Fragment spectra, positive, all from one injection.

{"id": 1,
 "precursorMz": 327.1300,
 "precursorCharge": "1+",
 "peaks": {"95.060": [3.52, "C5H7N2+"], "110.071": [100.00, "C5H8N3+"], "154.050": 4.77, "156.077": [63.96, "C6H10N3O2+"], "164.082": 3.27, "172.060": [9.09, "C7H10NO4+"], "210.087": [3.84, "C9H12N3O3+"], "226.843": 3.56, "227.114": 7.92, "281.124": [4.58, "C12H17N4O4+"], "309.119": [6.98, "C13H17N4O5+"], "327.130": [88.09, "C13H19N4O6+ precursor"]}}
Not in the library, but it fragments like N-Acetylhistidine (CC(=O)NC(Cc1cnc[nH]1)C(=O)O) offset by +129.0426 = +C5H7NO3. (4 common, 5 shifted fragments) Formula C13H18N4O6, [M+H]+. The link is tentative. Energy setting: 30.

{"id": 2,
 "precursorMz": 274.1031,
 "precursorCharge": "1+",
 "peaks": {"70.065": [17.10, "C4H8N+"], "71.049": [1.66, "C4H7O+"], "84.081": [2.17, "C5H10N+"], "88.039": [6.23, "C3H6NO2+"], "100.076": [1.82, "C5H10NO+"], "113.071": [3.93, "C5H9N2O+"], "115.087": [4.55, "C5H11N2O+"], "121.029": [2.47, "C7H5O2+"], "134.045": [3.40, "C4H8NO4+"], "141.066": [2.98, "C6H9N2O2+"], "144.102": [1.82, "C7H14NO2+"], "158.093": [2.94, "C6H12N3O2+"], "159.076": [6.51, "C6H11N2O3+"], "183.077": [2.62, "C8H11N2O3+"], "196.072": [3.58, "C8H10N3O3+"], "210.088": [2.36, "C9H12N3O3+"], "214.083": [1.74, "C8H12N3O4+"], "226.849": 3.65, "228.097": [4.77, "C9H14N3O4+"], "230.132": 1.88, "256.093": [1.69, "C10H14N3O5+"], "274.104": [100.00, "C10H16N3O6+ precursor"]}}
The ion is C10H16N3O6+. (p = 0.98). Energy setting: 30.

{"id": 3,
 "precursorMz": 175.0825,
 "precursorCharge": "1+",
 "peaks": {"44.049": [2.82, "C2H6N+"], "60.056": 70.41, "70.029": [5.37, "C3H4NO+"], "70.065": [28.25, "C4H8N+"], "84.081": 8.02, "87.055": [47.02, "C3H7N2O+"], "98.024": [5.24, "C4H4NO2+"], "98.035": [3.52, "C3H4N3O+"], "99.008": 4.95, "112.051": [8.69, "C4H6N3O+"], "112.076": 28.83, "115.050": [5.73, "C4H7N2O2+"], "116.034": [14.07, "C4H6NO3+"], "116.071": 4.07, "129.102": 4.34, "130.061": [3.56, "C4H8N3O2+"], "130.086": 4.44, "133.061": [7.29, "C4H9N2O3+"], "140.045": [3.03, "C5H6N3O2+"], "157.072": [5.42, "C5H9N4O2+"], "158.056": [23.91, "C5H8N3O3+"], "175.082": [100.00, "C5H11N4O3+ precursor"]}}
C5H11N4O3+; most likely C5H10N4O3 as [M+H]+. No structure assigned. (p = 0.96). Energy setting: 30.
Structure candidates for C5H10N4O3 [M+H]+, most likely first: 14% N=C(N)NC(CC(N)=O)C(=O)O (in silico) | 8% N=C(N)NC(=O)CC(N)C(=O)O (in silico) | 78% other

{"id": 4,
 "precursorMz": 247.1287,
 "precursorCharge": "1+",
 "peaks": {"84.045": [8.62, "C4H6NO+"], "84.081": [21.64, "C5H10N+"], "86.060": [100.00, "C4H8NO+"], "91.054": [9.24, "C7H7+"], "97.028": [7.66, "C5H5O2+"], "98.060": [11.63, "C5H8NO+"], "98.984": 28.08, "129.066": [9.52, "C5H9N2O2+"], "130.086": [8.07, "C6H12NO2+"], "142.086": [14.12, "C7H12NO2+"], "164.070": [7.61, "C9H10NO2+"], "173.021": 10.16, "181.097": [17.14, "C9H13N2O2+"], "188.092": [6.61, "C8H14NO4+"], "190.086": 9.32, "194.081": [6.81, "C10H12NO3+"], "226.837": 6.75, "226.853": 17.40, "229.118": [35.28, "C10H17N2O4+"], "247.129": [54.20, "C10H19N2O5+ precursor"]}}
Ion formula probably C10H19N2O5+. (p = 0.90). Energy setting: 30.

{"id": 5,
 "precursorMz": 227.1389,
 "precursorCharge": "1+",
 "peaks": {"70.065": [11.55, "C4H8N+"], "81.034": [100.00, "C5H5O+"], "82.065": [4.15, "C5H8N+"], "84.081": [34.18, "C5H10N+"], "97.076": 3.36, "98.060": [5.29, "C5H8NO+"], "112.087": 23.18, "116.071": [5.99, "C5H10NO2+"], "121.065": 3.32, "125.071": [5.40, "C6H9N2O+"], "128.071": [8.32, "C6H10NO2+"], "130.086": [10.90, "C6H12NO2+"], "163.087": 3.48, "164.118": 12.26, "166.134": 3.70, "169.061": [13.07, "C7H9N2O3+"], "181.097": 3.50, "182.118": [7.89, "C10H16NO2+"], "182.129": 29.42, "209.092": 4.57, "209.140": 8.04, "227.139": [55.08, "C11H19N2O3+ precursor"]}}
C11H19N2O3+; most likely C11H18N2O3 as [M+H]+. No structure assigned. Class: Carboxylic acids and derivatives. (p = 0.95). Energy setting: 30.
Structure candidates for C11H18N2O3 [M+H]+, most likely first: 26% 2-amino-6-(furan-2-ylmethylamino)hexanoic acid, NC(CCCCNCc1ccco1)C(=O)O | 12% 6-amino-2-(furan-2-ylmethylamino)hexanoic acid, NCCCCC(NCc1ccco1)C(=O)O | 62% other

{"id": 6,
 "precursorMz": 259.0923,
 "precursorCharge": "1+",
 "peaks": {"81.045": [24.60, "C4H5N2+"], "127.050": [100.00, "C5H7N2O2+"], "259.092": [15.44, "C10H15N2O6+ precursor"]}}
C10H15N2O6+; most likely C10H14N2O6 as [M+H]+. No structure assigned. (p = 0.98). Energy setting: 30.
Structure candidates for C10H14N2O6 [M+H]+, most likely first: 35% Imidazoleacetic acid riboside, O=C(O)Cc1cn(C2OC(CO)C(O)C2O)cn1 | 5% O=C(O)Cc1cncn1C1OC(CO)C(O)C1O | 60% other

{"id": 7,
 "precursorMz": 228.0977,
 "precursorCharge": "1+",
 "peaks": {"95.060": [5.32, "C5H7N2+"], "110.071": [100.00, "C5H8N3+"], "111.055": [12.46, "C5H7N2O+"], "156.077": [44.26, "C6H10N3O2+"], "182.092": [34.84, "C8H12N3O2+"], "210.087": [8.57, "C9H12N3O3+"], "228.098": [75.68, "C9H14N3O4+ precursor"]}}
The ion is C9H14N3O4+. (p = 1.00). Energy setting: 30.

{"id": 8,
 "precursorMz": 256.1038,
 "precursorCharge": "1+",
 "peaks": {"87.068": 3.51, "100.076": 2.82, "102.091": [6.04, "C5H12NO+"], "110.071": [16.37, "C5H8N3+"], "152.057": [3.68, "C5H6N5O+"], "156.077": [4.84, "C6H10N3O2+"], "164.057": [3.20, "C6H6N5O+"], "165.065": [75.29, "C6H7N5O+•"], "165.991": 4.57, "166.072": [15.16, "C6H8N5O+"], "168.088": [8.40, "C6H10N5O+"], "178.073": 2.84, "179.080": [26.20, "C7H9N5O+•"], "180.088": [4.13, "C7H10N5O+"], "192.088": [17.92, "C8H10N5O+"], "195.075": [8.17, "C7H9N5O2+•"], "196.083": [11.16, "C7H10N5O2+"], "208.083": [49.22, "C8H10N5O2+"], "220.083": [7.92, "C9H10N5O2+"], "226.844": 3.71, "238.094": [48.51, "C9H12N5O3+"], "256.105": [100.00, "C9H14N5O4+ precursor"]}}
C9H14N5O4+; most likely C9H13N5O4 as [M+H]+. No structure assigned. (p = 0.99). Energy setting: 30.
Structure candidates for C9H13N5O4 [M+H]+, most likely first: 20% 7,8-Dihydroneopterin, N=c1nc(O)c2c([nH]1)NCC(C(O)C(O)CO)=N2 | 6% Nc1nc2c(c(=O)[nH]1)NCC(C(O)C(O)CO)=N2 | 74% other

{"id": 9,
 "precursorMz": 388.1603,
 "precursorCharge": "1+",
 "peaks": {"179.094": 9.55, "194.117": [100.00, "C11H16NO2+"], "212.128": 3.42, "370.150": [28.39, "C17H24NO8+"], "388.160": [45.46, "C17H26NO9+ precursor"]}}
The ion is C17H26NO9+. (p = 1.00). Energy setting: 30.

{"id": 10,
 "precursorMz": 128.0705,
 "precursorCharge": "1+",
 "peaks": {"55.054": [9.86, "C4H7+"], "82.065": [85.99, "C5H8N+"], "83.060": 2.85, "100.076": [9.22, "C5H10NO+"], "110.060": 2.76, "128.071": [100.00, "C6H10NO2+ precursor"]}}
The ion is C6H10NO2+. (p = 1.00). Energy setting: 30.

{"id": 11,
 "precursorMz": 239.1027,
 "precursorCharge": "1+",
 "peaks": {"70.065": [11.37, "C4H8N+"], "84.081": [3.82, "C5H10N+"], "89.060": [16.74, "C4H9O2+"], "116.071": [3.74, "C5H10NO2+"], "124.087": 17.35, "133.086": 8.28, "150.055": [71.63, "C8H8NO2+"], "166.086": [4.21, "C9H12NO2+"], "176.071": [8.34, "C10H10NO2+"], "178.086": [5.44, "C10H12NO2+"], "193.097": [8.86, "C10H13N2O2+"], "194.081": [2.93, "C10H12NO3+"], "204.065": [4.03, "C11H10NO3+"], "222.076": [10.37, "C11H12NO4+"], "226.842": 4.17, "226.858": 3.10, "239.103": [100.00, "C11H15N2O4+ precursor"]}}
C11H15N2O4+; most likely C11H14N2O4 as [M+H]+. No structure assigned. (p = 0.80). Energy setting: 30.
Structure candidates for C11H14N2O4 [M+H]+, most likely first: 13% 4-AHCP, NC(CC1=CCCCc2o[nH]c(=O)c21)C(=O)O | 5% 3-hydroxy-4-methyl-kynurenine, Cc1ccc(C(=O)CC(N)C(=O)O)c(N)c1O | 82% other

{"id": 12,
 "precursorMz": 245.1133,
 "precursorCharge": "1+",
 "peaks": {"84.081": [5.11, "C5H10N+"], "86.060": [100.00, "C4H8NO+"], "132.065": [62.99, "C5H10NO3+"], "245.113": [96.34, "C10H17N2O5+ precursor"]}}
C10H17N2O5+; most likely C10H16N2O5 as [M+H]+. No structure assigned. (p = 1.00). Energy setting: 30.
Structure candidates for C10H16N2O5 [M+H]+, most likely first: 32% HPHP dipeptide, O=C(O)C1CC(O)CN1C(=O)C1CC(O)CN1 | 7% O=C(OC(=O)C1CC(O)CN1)C1CC(O)CN1 | 7% O=C(OC1CCNC1C(=O)O)C1NCCC1O | 6% O=C(OC1CCNC1C(=O)O)C1CC(O)CN1 | 48% other

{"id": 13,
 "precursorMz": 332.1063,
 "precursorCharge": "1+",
 "peaks": {"91.054": 3.42, "108.081": [4.78, "C7H10N+"], "116.071": 3.15, "152.071": 3.47, "212.094": 3.54, "230.051": 7.00, "243.059": [7.26, "C7H12N2NaO6+"], "245.074": [100.00, "C7H14N2NaO6+"], "287.085": [4.54, "C9H16N2NaO7+"], "332.106": [91.36, "C10H19N3NaO8+ precursor"]}}
The ion is C10H19N3NaO8+. This ion alone may not settle the call. (p = 0.92). Energy setting: 30.

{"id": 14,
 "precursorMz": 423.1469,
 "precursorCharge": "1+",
 "peaks": {"85.028": [8.18, "C4H5O2+"], "226.852": 13.99, "277.089": [39.60, "C9H18NaO8+"], "423.147": [100.00, "C15H28NaO12+ precursor"]}}
C15H28NaO12+; most likely C15H28O12 as [M+Na]+. No structure assigned. (p = 0.97). Energy setting: 30.
Structure candidates for C15H28O12 [M+Na]+, most likely first: 7% CC1OC(OC2C(OCC(O)CO)OC(CO)C(O)C2O)C(O)C(O)C1O | 6% CC1OC(OC(CO)COC2OC(CO)C(O)C(O)C2O)C(O)C(O)C1O | 5% CC1OC(OC2C(O)C(CO)OC(OCC(O)CO)C2O)C(O)C(O)C1O | 4% 2-(D-glucopyranosyloxy)-3-hydroxypropyl L-fucopyranoside, CC1OC(OCC(CO)OC2OC(CO)C(O)C(O)C2O)C(O)C(O)C1O | 78% other

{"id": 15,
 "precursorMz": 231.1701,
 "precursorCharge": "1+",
 "peaks": {"70.065": [40.82, "C4H8N+"], "84.081": [92.33, "C5H10N+"], "88.039": [37.55, "C3H6NO2+"], "102.091": [4.16, "C5H12NO+"], "116.070": [100.00, "C5H10NO2+"], "125.071": [12.73, "C6H9N2O+"], "130.086": [43.26, "C6H12NO2+"], "168.138": [5.79, "C10H18NO+"], "171.076": 25.42, "185.092": 4.14, "185.128": [5.73, "C9H17N2O2+"], "190.086": 3.23, "195.076": 3.65, "196.060": 57.52, "213.087": 24.23, "214.071": 5.49, "231.170": [68.95, "C11H23N2O3+ precursor"]}}
C11H23N2O3+; most likely C11H22N2O3 as [M+H]+. No structure assigned. (p = 0.95). Energy setting: 30.

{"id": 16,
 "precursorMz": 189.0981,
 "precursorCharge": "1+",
 "peaks": {"58.065": [4.09, "C3H8N+"], "60.056": 8.54, "60.081": [5.80, "C3H10N+"], "61.040": 5.29, "70.065": [5.27, "C4H8N+"], "84.045": [78.81, "C4H6NO+"], "84.081": [83.30, "C5H10N+"], "85.065": 3.20, "85.084": 11.26, "86.060": [9.46, "C4H8NO+"], "86.068": 2.79, "101.071": [19.54, "C4H9N2O+"], "126.091": 70.90, "127.050": [5.65, "C5H7N2O2+"], "130.050": [55.47, "C5H8NO3+"], "130.086": 17.96, "143.118": 6.77, "147.076": [4.60, "C5H11N2O3+"], "154.061": 2.94, "172.072": [87.94, "C6H10N3O3+"], "189.098": [100.00, "C6H13N4O3+ precursor"]}}
The ion is C6H13N4O3+. (p = 0.99). Energy setting: 30.

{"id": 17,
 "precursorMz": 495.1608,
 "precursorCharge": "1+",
 "peaks": {"55.018": [5.58, "C3H3O+"], "226.845": 6.94, "226.850": 3.14, "226.856": 4.69, "229.097": [15.09, "C13H13N2O2+"], "253.097": [7.67, "C15H13N2O2+"], "257.092": [4.24, "C14H13N2O3+"], "301.118": [87.01, "C16H17N2O4+"], "319.074": 3.32, "319.129": [18.29, "C16H19N2O5+"], "477.150": [18.96, "C22H25N2O10+"], "495.161": [100.00, "C22H27N2O11+ precursor"]}}
C22H27N2O11+; most likely C22H26N2O11 as [M+H]+. No structure assigned. (p = 0.95). Energy setting: 30.

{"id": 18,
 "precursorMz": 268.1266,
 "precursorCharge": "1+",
 "peaks": {"88.076": 2.02, "110.071": [10.73, "C5H8N3+"], "136.062": 4.20, "140.032": [4.46, "C4H7NNaO3+"], "156.077": [7.45, "C6H10N3O2+"], "207.110": [3.45, "C9H16N2NaO2+"], "223.105": [53.17, "C9H16N2NaO3+"], "226.846": 4.22, "226.855": 2.36, "251.100": [2.31, "C10H16N2NaO4+"], "268.126": [100.00, "C10H19N3NaO4+ precursor"]}}
C10H19N3NaO4+; most likely C10H19N3O4 as [M+Na]+. No structure assigned. (p = 0.99). Energy setting: 30.

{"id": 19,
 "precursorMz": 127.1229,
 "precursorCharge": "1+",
 "peaks": {"58.065": [4.49, "C3H8N+"], "81.045": 71.24, "82.065": [4.78, "C5H8N+"], "84.081": [100.00, "C5H10N+"], "85.051": 5.01, "85.084": 5.27, "109.076": 4.26, "127.123": [19.89, "C7H15N2+ precursor"]}}
The ion is C7H15N2+. (p = 0.95). Energy setting: 30.

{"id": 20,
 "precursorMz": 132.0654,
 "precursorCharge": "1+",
 "peaks": {"44.049": [19.62, "C2H6N+"], "68.050": [10.15, "C4H6N+"], "84.044": [36.25, "C4H6NO+"], "85.048": 4.91, "86.049": 17.85, "86.060": [49.85, "C4H8NO+"], "86.097": 7.60, "87.055": 4.52, "87.100": 4.22, "90.055": [100.00, "C3H8NO2+"], "114.055": 3.81, "114.066": 3.16, "132.066": [48.27, "C5H10NO3+ precursor"]}}
The ion is C5H10NO3+. Possibly formed in the source. (p = 1.00). Energy setting: 30.

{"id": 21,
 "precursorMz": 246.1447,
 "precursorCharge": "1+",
 "peaks": {"84.081": [100.00, "C5H10N+"], "86.060": [9.64, "C4H8NO+"], "87.063": 5.84, "100.039": [4.02, "C4H6NO2+"], "126.053": 6.13, "130.086": [22.78, "C6H12NO2+"], "132.065": [4.75, "C5H10NO3+"], "133.069": 4.52, "141.102": [18.96, "C7H13N2O+"], "147.113": [16.28, "C6H15N2O2+"], "204.098": [5.28, "C7H14N3O4+"], "204.134": [7.21, "C8H18N3O3+"], "246.145": [57.37, "C10H20N3O4+ precursor"]}}
C10H20N3O4+; most likely C10H19N3O4 as [M+H]+. No structure assigned. (p = 0.96). Energy setting: 30.
Structure candidates for C10H19N3O4 [M+H]+, most likely first: 17% 6-[(2-acetamidoacetyl)amino]-2-aminohexanoic acid, CC(=O)NCC(=O)NCCCCC(N)C(=O)O (in silico) | 83% other

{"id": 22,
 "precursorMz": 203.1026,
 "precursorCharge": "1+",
 "peaks": {"46.065": [4.09, "C2H8N+"], "68.050": [4.38, "C4H6N+"], "70.065": [45.12, "C4H8N+"], "71.049": [6.29, "C4H7O+"], "71.060": [23.06, "C3H7N2+"], "71.069": 8.77, "72.064": 5.81, "72.081": 3.97, "84.081": [20.14, "C5H10N+"], "86.060": [22.07, "C4H8NO+"], "88.087": 13.24, "100.076": [8.25, "C5H10NO+"], "112.112": 3.49, "115.087": [4.91, "C5H11N2O+"], "116.071": [25.00, "C5H10NO2+"], "129.139": 3.56, "130.086": [8.30, "C6H12NO2+"], "132.065": [100.00, "C5H10NO3+"], "133.097": [5.09, "C5H13N2O2+"], "158.129": 9.53, "172.108": 6.74, "203.103": [41.97, "C8H15N2O4+ precursor"]}}
C8H15N2O4+; most likely C8H14N2O4 as [M+H]+. No structure assigned. (p = 0.97). Energy setting: 30.
Structure candidates for C8H14N2O4 [M+H]+, most likely first: 46% H-Ala-Hyp-OH, CC(N)C(=O)N1CC(O)CC1C(=O)O | 54% other

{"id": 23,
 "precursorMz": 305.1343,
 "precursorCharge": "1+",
 "peaks": {"81.045": [8.31, "C4H5N2+"], "85.028": [4.00, "C4H5O2+"], "95.060": [7.70, "C5H7N2+"], "125.071": [16.25, "C6H9N2O+"], "143.081": [100.00, "C6H11N2O2+"], "176.029": 3.44, "226.849": 3.85, "305.135": [33.96, "C12H21N2O7+ precursor"]}}
C12H21N2O7+; most likely C12H20N2O7 as [M+H]+. No structure assigned. (p = 0.98). Energy setting: 30.

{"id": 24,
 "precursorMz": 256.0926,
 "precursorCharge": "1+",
 "peaks": {"84.081": [22.66, "C5H10N+"], "85.084": 5.99, "107.060": [22.94, "C6H7N2+"], "109.076": [18.99, "C6H9N2+"], "110.071": [14.89, "C5H8N3+"], "124.039": [14.44, "C6H6NO2+"], "124.087": [6.25, "C6H10N3+"], "126.127": 6.97, "130.086": [6.40, "C6H12NO2+"], "135.055": [19.02, "C7H7N2O+"], "135.092": [9.17, "C8H11N2+"], "153.066": [45.41, "C7H9N2O2+"], "165.064": 4.14, "170.092": [4.44, "C7H12N3O2+"], "181.061": [100.00, "C8H9N2O3+"], "210.160": 4.63, "212.103": [16.35, "C9H14N3O3+"], "226.841": 5.27, "226.850": 6.21, "226.856": 6.67, "238.154": 4.71, "256.092": [62.01, "C10H14N3O5+ precursor"]}}
Ion formula probably C10H14N3O5+. (p = 0.66). Energy setting: 30.

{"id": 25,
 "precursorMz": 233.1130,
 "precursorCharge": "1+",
 "peaks": {"58.065": [2.55, "C3H8N+"], "70.065": [2.17, "C4H8N+"], "84.081": [12.77, "C5H10N+"], "95.060": [4.92, "C5H7N2+"], "108.068": [2.42, "C6H8N2+•"], "123.055": [8.55, "C6H7N2O+"], "125.071": [3.30, "C6H9N2O+"], "130.086": [4.17, "C6H12NO2+"], "137.071": [19.98, "C7H9N2O+"], "150.079": [2.90, "C8H10N2O+•"], "151.087": [5.44, "C8H11N2O+"], "153.066": [2.23, "C7H9N2O2+"], "155.081": [3.20, "C7H11N2O2+"], "162.055": [3.82, "C9H8NO2+"], "167.081": [3.66, "C8H11N2O2+"], "179.081": [12.98, "C9H11N2O2+"], "190.086": 4.82, "197.092": [13.00, "C9H13N2O3+"], "215.103": [12.27, "C9H15N2O4+"], "226.843": 3.90, "226.849": 4.75, "233.113": [100.00, "C9H17N2O5+ precursor"]}}
C9H17N2O5+; most likely C9H16N2O5 as [M+H]+. No structure assigned. (p = 0.94). Energy setting: 30.
Structure candidates for C9H16N2O5 [M+H]+, most likely first: 44% CC(O)c1ncc(C(O)C(O)C(O)CO)[nH]1 | 56% other
